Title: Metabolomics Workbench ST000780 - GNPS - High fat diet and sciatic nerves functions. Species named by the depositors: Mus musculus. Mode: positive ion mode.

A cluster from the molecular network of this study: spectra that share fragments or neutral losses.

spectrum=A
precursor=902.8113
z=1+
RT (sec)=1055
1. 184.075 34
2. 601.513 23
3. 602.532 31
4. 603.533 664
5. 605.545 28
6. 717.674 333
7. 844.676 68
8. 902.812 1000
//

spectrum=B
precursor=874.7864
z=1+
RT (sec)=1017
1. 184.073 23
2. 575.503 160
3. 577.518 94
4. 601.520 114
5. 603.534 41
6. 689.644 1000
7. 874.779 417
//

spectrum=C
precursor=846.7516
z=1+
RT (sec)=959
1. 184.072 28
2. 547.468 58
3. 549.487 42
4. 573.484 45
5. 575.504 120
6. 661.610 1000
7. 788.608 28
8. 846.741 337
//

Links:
B - C: 28.035 (+C2H4)
A - B: 28.025 (+C2H4)

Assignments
B: Ion C55H104NO6+, likely [M+NH4]+ of C55H100O6; structure open.
C: Ion C53H100NO6+, likely [M+NH4]+ of C53H96O6; structure open.
A: triacylglycerol; TG 54:3; C57H104O6; [M+NH4]+.
